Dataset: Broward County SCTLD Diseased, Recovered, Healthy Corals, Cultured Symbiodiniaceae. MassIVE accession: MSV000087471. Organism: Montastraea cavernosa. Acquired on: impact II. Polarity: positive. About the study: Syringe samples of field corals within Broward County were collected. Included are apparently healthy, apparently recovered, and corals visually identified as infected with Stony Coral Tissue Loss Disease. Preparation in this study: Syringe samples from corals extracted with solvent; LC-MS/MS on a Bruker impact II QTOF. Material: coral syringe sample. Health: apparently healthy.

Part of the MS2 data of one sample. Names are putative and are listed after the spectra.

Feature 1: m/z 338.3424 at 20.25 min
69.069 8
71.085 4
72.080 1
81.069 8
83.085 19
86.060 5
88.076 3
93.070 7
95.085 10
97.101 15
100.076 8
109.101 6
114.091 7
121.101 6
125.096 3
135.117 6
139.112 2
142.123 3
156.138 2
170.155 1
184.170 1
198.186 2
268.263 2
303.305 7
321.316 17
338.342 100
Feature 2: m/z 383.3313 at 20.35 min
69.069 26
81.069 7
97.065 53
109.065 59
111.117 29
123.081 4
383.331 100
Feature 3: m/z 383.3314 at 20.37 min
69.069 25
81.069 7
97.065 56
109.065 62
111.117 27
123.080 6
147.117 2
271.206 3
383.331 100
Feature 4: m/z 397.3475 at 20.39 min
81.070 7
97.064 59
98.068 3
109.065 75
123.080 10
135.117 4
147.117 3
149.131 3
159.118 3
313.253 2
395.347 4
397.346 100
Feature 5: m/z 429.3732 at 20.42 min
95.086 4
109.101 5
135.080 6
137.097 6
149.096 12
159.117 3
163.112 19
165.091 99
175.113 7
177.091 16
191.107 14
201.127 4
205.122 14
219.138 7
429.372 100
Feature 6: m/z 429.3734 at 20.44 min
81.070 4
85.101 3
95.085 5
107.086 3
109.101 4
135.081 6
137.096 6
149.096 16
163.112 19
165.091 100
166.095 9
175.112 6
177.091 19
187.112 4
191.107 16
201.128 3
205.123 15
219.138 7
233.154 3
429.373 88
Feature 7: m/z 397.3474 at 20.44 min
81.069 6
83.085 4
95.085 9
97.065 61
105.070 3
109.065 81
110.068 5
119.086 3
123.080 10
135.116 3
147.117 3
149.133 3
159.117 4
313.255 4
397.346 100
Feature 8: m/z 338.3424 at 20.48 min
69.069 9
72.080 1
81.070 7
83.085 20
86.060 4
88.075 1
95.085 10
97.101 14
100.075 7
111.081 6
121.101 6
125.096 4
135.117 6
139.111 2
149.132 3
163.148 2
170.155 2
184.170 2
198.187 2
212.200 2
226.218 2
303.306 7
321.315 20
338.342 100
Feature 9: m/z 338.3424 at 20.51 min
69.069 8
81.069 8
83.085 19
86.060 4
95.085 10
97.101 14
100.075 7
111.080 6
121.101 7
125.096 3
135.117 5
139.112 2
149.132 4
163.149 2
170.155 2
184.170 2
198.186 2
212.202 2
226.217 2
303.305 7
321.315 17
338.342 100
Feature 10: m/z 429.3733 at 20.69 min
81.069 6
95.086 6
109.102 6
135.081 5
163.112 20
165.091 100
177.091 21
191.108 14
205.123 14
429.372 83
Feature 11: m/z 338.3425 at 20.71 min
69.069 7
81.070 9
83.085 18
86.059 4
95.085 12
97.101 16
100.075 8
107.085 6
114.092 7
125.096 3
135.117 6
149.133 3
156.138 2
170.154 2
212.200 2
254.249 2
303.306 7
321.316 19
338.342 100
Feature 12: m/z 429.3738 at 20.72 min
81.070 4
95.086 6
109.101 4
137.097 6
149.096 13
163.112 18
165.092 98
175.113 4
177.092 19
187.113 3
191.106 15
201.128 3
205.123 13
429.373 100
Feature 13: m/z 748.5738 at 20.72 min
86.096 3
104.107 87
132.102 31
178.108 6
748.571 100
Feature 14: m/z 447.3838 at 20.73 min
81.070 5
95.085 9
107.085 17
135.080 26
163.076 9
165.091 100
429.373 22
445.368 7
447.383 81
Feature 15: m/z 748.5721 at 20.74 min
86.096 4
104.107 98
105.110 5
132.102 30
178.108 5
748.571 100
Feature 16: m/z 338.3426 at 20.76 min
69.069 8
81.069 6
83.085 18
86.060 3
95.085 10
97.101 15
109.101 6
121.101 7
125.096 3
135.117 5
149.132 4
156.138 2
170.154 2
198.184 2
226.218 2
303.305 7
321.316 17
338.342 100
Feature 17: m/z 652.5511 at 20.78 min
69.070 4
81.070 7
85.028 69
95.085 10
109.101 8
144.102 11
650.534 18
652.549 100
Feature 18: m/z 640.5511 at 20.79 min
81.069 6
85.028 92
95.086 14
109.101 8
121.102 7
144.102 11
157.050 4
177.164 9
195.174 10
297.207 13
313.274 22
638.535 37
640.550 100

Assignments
1 (338.3424): Level 3: C22H43NO | [M+H]+ | FA 22:1 amide or isomer. The chain is known only by its carbons and double bonds.
Peak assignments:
  338.342: C22H44NO+ (precursor)
  321.316: C22H41O+ loss of NH3
  303.305: C22H39+ loss of H2O + NH3
  135.117: C10H15+
  121.101: C9H13+
  114.091: C6H12NO+
  109.101: C8H13+
  100.076: C5H10NO+
  97.101: C7H13+
  95.085: C7H11+
  93.070: C7H9+
  83.085: C6H11+
  81.069: C6H9+
  71.085: C5H11+
  69.069: C5H9+
2 (383.3313): The ion is C27H43O+. Likely class: Steroids and steroid derivatives.
Peak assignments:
  383.331: C27H43O+ (precursor)
  123.081: C8H11O+
  111.117: C8H15+
  109.065: C7H9O+
  97.065: C6H9O+
  81.069: C6H9+
  69.069: C5H9+
3 (383.3314): The ion is C27H43O+. Likely class: Steroids and steroid derivatives.
Peak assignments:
  383.331: C27H43O+ (precursor)
  271.206: C19H27O+ loss of C8H16
  123.080: C8H11O+
  111.117: C8H15+
  109.065: C7H9O+
  97.065: C6H9O+
  81.069: C6H9+
  69.069: C5H9+
4 (397.3475): The ion is C28H45O+. Likely class: Steroids and steroid derivatives.
Peak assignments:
  397.346: C28H45O+ (precursor)
  149.131: C11H17+
  135.117: C10H15+
  123.080: C8H11O+
  109.065: C7H9O+
  97.064: C6H9O+
  81.070: C6H9+
5 (429.3732): The ion is C29H49O2+. Likely class: Prenol lipids.
Peak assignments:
  429.372: C29H49O2+ (precursor)
  219.138: C14H19O2+
  205.122: C13H17O2+
  201.127: C14H17O+
  177.091: C11H13O2+
  165.091: C10H13O2+
  163.112: C11H15O+
  149.096: C10H13O+
  137.097: C9H13O+
  135.080: C9H11O+
  109.101: C8H13+
  95.086: C7H11+
Ranked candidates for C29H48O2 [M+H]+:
  Cc1c(C)c2c(c(C)c1O)CCC(C)(C=CCC(C)CCCC(C)CCCC(C)C)O2 (0.26)
  other (0.74)
6 (429.3734): The ion is C29H49O2+. Likely class: Prenol lipids.
Peak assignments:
  429.373: C29H49O2+ (precursor)
  219.138: C14H19O2+
  205.123: C13H17O2+
  191.107: C12H15O2+
  177.091: C11H13O2+
  175.112: C12H15O+
  165.091: C10H13O2+
  163.112: C11H15O+
  149.096: C10H13O+
  137.096: C9H13O+
  135.081: C9H11O+
  95.085: C7H11+
7 (397.3474): Likely formula C28H44O ([M+H]+, ion C28H45O+). Likely class: Steroids and steroid derivatives.
Peak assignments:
  397.346: C28H45O+ (precursor)
  159.117: C12H15+
  135.116: C10H15+
  123.080: C8H11O+
  109.065: C7H9O+
  97.065: C6H9O+
  95.085: C7H11+
  83.085: C6H11+
  81.069: C6H9+
Ranked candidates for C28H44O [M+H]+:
  Ergosta-4,24(28)-dien-3-one, C=C(CCC(C)C1CCC2C3CCC4=CC(=O)CCC4(C)C3CCC12C)C(C)C (0.30)
  CCC(C=CCC1CCC2C3CCC4=CC(=O)CCC4(C)C3CCC12C)C(C)C (0.04)
  other (0.66)
8 (338.3424): [M+H]+ of C22H43NO. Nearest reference: FA 22:1 amide; the fit is partial. Double-bond position and branching are not determined.
Peak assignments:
  338.342: C22H44NO+ (precursor)
  321.315: C22H41O+ loss of NH3
  212.200: C13H26NO+ loss of C9H18
  184.170: C11H22NO+ loss of C11H22
  163.148: C12H19+ loss of C10H25NO
  149.132: C11H17+ loss of C11H27NO
  139.111: C9H15O+ loss of C13H29N
  135.117: C10H15+
  125.096: C8H13O+
  121.101: C9H13+
  111.081: C7H11O+
  100.075: C5H10NO+
  97.101: C7H13+
  95.085: C7H11+
  86.060: C4H8NO+
  83.085: C6H11+
  81.070: C6H9+
  69.069: C5H9+
9 (338.3424): [M+H]+ of C22H43NO. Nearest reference: FA 22:1 amide; the fit is partial.
Peak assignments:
  338.342: C22H44NO+ (precursor)
  321.315: C22H41O+ loss of NH3
  303.305: C22H39+ loss of H2O + NH3
  226.217: C14H28NO+ loss of C8H16
  184.170: C11H22NO+ loss of C11H22
  163.149: C12H19+ loss of C10H25NO
  149.132: C11H17+ loss of C11H27NO
  139.112: C9H15O+ loss of C13H29N
  135.117: C10H15+
  125.096: C8H13O+
  121.101: C9H13+
  111.080: C7H11O+
  100.075: C5H10NO+
  97.101: C7H13+
  95.085: C7H11+
  86.060: C4H8NO+
  83.085: C6H11+
  81.069: C6H9+
  69.069: C5H9+
10 (429.3733): The ion is C29H49O2+. Likely class: Prenol lipids.
Peak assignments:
  429.372: C29H49O2+ (precursor)
  205.123: C13H17O2+
  177.091: C11H13O2+
  165.091: C10H13O2+
  163.112: C11H15O+
  135.081: C9H11O+
  109.102: C8H13+
  95.086: C7H11+
  81.069: C6H9+
11 (338.3425): Level 3: C22H43NO | [M+H]+ | FA 22:1 amide or isomer. (fatty acid amide).
Peak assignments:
  338.342: C22H44NO+ (precursor)
  321.316: C22H41O+ loss of NH3
  149.133: C11H17+ loss of C11H27NO
  135.117: C10H15+
  114.092: C6H12NO+
  107.085: C8H11+
  100.075: C5H10NO+
  97.101: C7H13+
  95.085: C7H11+
  83.085: C6H11+
  81.070: C6H9+
  69.069: C5H9+
12 (429.3738): The ion is C29H49O2+. Likely class: Prenol lipids.
Peak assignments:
  429.373: C29H49O2+ (precursor)
  205.123: C13H17O2+
  191.106: C12H15O2+
  177.092: C11H13O2+
  165.092: C10H13O2+
  163.112: C11H15O+
  149.096: C10H13O+
  137.097: C9H13O+
  95.086: C7H11+
  81.070: C6H9+
Ranked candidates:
  Cc1c(C)c2c(c(C)c1O)C=CC(C)(CCCC(C)CCCC(C)CCCC(C)C)O2 as [M+H]+ (0.12)
  Tocopherylquinone, CC1=C(C)C(=O)C(CCC(C)(O)CCCC(C)CCCC(C)CCCC(C)C)=C(C)C1=O as [M+H-H2O]+ (0.09)
  Cc1c(C)c2c(c(C)c1O)CCC(C)(CCCC(C)CCCC(C)CCCC(C)(C)O)O2 as [M+H-H2O]+ (0.04)
  13-hydroxy-alpha-tocopherol, Cc1c(C)c2c(c(C)c1O)CCC(C)(CCCC(C)CCCC(C)CCCC(C)CO)O2 as [M+H-H2O]+ (0.03)
  other (0.72)
13 (748.5738): Best ion formula, uncertain: C44H78NO8+.
Peak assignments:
  748.571: C44H78NO8+ (precursor)
  178.108: C7H16NO4+
  132.102: C6H14NO2+
  104.107: C5H14NO+
14 (447.3838): The ion is C29H51O3+. Likely class: Prenol lipids.
Peak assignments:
  447.383: C29H51O3+ (precursor)
  429.373: C29H49O2+ loss of H2O
  165.091: C10H13O2+
  163.076: C10H11O2+
  135.080: C9H11O+
  107.085: C8H11+
  95.085: C7H11+
  81.070: C6H9+
15 (748.5721): Best ion formula, uncertain: C44H78NO8+.
Peak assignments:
  748.571: C44H78NO8+ (precursor)
  178.108: C7H16NO4+
  132.102: C6H14NO2+
  104.107: C5H14NO+
16 (338.3426): C22H43NO, [M+H]+: FA 22:1 amide or an isomer (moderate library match). Double-bond position and branching are not determined. (fatty acid amide).
Peak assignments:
  338.342: C22H44NO+ (precursor)
  321.316: C22H41O+ loss of NH3
  303.305: C22H39+ loss of H2O + NH3
  149.132: C11H17+ loss of C11H27NO
  135.117: C10H15+
  121.101: C9H13+
  109.101: C8H13+
  97.101: C7H13+
  95.085: C7H11+
  83.085: C6H11+
  81.069: C6H9+
  69.069: C5H9+
17 (652.5511): Best ion formula, uncertain: C39H74NO6+.
Peak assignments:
  652.549: C39H74NO6+ (precursor)
  144.102: C7H14NO2+
  109.101: C8H13+
  95.085: C7H11+
  85.028: C4H5O2+
  81.070: C6H9+
  69.070: C5H9+
18 (640.5511): Formula only (level 4): ion C38H74NO6+; adduct uncertain.
Peak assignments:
  640.550: C38H74NO6+ (precursor)
  313.274: C19H37O3+
  297.207: C20H27NO+•
  195.174: C13H23O+
  177.164: C13H21+
  109.101: C8H13+
  95.086: C7H11+
  85.028: C4H5O2+
  81.069: C6H9+
